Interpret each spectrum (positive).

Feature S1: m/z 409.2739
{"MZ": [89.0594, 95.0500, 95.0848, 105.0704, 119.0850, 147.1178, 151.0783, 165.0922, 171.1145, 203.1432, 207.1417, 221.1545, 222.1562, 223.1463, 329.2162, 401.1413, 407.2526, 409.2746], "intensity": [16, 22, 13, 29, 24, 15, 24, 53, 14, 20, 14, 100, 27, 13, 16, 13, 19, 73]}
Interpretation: Composition C27H37O3+; not identified further. Confidence 0.98. It comes off at 502 s.
Peak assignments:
- 95.0500 = C6H7O+
- 95.0848 = C7H11+
- 105.0704 = C8H9+
- 119.0850 = C9H11+
- 147.1178 = C11H15+
- 203.1432 = C14H19O+
- 221.1545 = C14H21O2+ loss of C13H16O
- 409.2746 = C27H37O3+ (precursor)
Ranked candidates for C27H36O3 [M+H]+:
- Quingestanol acetate, C#CC1(OC(C)=O)CCC2C3CC=C4C=C(OC5CCCC5)CCC4C3CCC21C: 47%
- not listed: 53%

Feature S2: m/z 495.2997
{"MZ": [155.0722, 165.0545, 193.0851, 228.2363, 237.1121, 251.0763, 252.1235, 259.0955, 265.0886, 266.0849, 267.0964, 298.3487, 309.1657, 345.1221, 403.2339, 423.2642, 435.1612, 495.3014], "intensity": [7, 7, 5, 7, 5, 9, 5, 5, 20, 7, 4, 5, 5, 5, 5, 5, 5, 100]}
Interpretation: Unknown. It comes off at 682 s.

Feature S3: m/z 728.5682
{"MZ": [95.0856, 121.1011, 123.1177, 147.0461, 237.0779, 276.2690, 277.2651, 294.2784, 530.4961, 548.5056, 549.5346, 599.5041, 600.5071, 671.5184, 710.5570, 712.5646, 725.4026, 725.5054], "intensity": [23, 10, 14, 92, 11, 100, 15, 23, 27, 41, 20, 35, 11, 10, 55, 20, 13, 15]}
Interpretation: Composition C41H78NO9+; not identified further. Likely class: Sphingolipids. Confidence 0.95. It comes off at 707 s.
Peak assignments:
- 95.0856 = C7H11+
- 121.1011 = C9H13+
- 123.1177 = C9H15+
- 237.0779 = C15H11NO2+•
- 276.2690 = C19H34N+
- 294.2784 = C19H36NO+
- 548.5056 = C35H66NO3+ loss of C6H12O6
- 599.5041 = C39H67O4+ loss of C2H11NO5
- 710.5570 = C41H76NO8+ loss of H2O

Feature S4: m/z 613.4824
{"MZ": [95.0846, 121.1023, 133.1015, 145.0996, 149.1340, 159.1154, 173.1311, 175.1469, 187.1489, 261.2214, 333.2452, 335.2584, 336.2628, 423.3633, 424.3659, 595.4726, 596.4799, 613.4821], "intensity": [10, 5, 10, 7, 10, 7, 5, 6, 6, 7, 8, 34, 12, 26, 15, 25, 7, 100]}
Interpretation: Ion C39H65O5+, likely [M+H]+ of C39H64O5; structure open. Confidence 0.93. It comes off at 712 s.
Peak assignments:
- 95.0846 = C7H11+
- 133.1015 = C10H13+
- 187.1489 = C14H19+
- 261.2214 = C18H29O+
- 335.2584 = C21H35O3+
- 423.3633 = C30H47O+ loss of C9H18O4
- 595.4726 = C39H63O4+ loss of H2O
- 596.4799 = C39H64O4+•
- 613.4821 = C39H65O5+ (precursor)

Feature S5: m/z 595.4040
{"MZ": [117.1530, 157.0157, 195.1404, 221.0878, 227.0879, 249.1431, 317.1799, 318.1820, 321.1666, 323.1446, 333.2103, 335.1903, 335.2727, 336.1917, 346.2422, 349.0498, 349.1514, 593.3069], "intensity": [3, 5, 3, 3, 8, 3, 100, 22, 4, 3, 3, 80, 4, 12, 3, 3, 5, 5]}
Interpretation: No confident match or formula. It comes off at 532 s.

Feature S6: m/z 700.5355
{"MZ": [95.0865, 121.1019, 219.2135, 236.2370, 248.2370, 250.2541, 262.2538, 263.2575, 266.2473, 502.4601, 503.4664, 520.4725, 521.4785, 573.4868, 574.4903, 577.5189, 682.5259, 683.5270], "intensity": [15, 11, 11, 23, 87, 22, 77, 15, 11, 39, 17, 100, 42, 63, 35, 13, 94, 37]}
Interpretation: Lipid HexCer 33:2;O3 (C39H73NO9, [M+H]+); chains and positions are not fixed. Confidence 0.95. It comes off at 665 s.
Peak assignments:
- 95.0865 = C7H11+
- 121.1019 = C9H13+
- 236.2370 = C16H30N+
- 248.2370 = C17H30N+
- 262.2538 = C18H32N+
- 266.2473 = C17H32NO+
- 520.4725 = C33H62NO3+ loss of C6H12O6
- 573.4868 = C37H65O4+ loss of C2H9NO5
- 577.5189 = C37H69O4+ loss of C2H5NO5
- 682.5259 = C39H72NO8+ loss of H2O

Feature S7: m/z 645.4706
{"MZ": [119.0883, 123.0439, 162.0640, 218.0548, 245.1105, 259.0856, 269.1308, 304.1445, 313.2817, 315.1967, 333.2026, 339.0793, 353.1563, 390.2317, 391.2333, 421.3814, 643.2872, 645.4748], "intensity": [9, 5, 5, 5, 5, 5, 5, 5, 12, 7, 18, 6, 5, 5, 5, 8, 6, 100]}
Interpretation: No annotation. It comes off at 708 s.

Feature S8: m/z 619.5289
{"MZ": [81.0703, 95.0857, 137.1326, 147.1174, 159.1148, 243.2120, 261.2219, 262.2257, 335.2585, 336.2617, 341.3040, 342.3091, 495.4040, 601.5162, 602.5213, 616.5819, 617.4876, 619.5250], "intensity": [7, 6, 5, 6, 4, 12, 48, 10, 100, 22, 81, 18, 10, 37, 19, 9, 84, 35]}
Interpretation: Ion C39H71O5+, likely [M+H]+ of C39H70O5; structure open. Likely class: Glycerolipids. Confidence 0.99. It comes off at 761 s.
Peak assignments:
- 81.0703 = C6H9+
- 95.0857 = C7H11+
- 137.1326 = C10H17+
- 147.1174 = C11H15+
- 261.2219 = C18H29O+
- 335.2585 = C21H35O3+
- 341.3040 = C21H41O3+
- 495.4040 = C30H55O5+ loss of C9H16
- 619.5250 = C39H71O5+ (precursor)

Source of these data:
Organism or sample type: Citrus sinensis
Acquired on: maXis 4G
Preparation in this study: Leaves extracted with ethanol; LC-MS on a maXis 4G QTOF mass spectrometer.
Extract: ethanol
Material: leaf
Method: maXis 4G LC-MS
Title: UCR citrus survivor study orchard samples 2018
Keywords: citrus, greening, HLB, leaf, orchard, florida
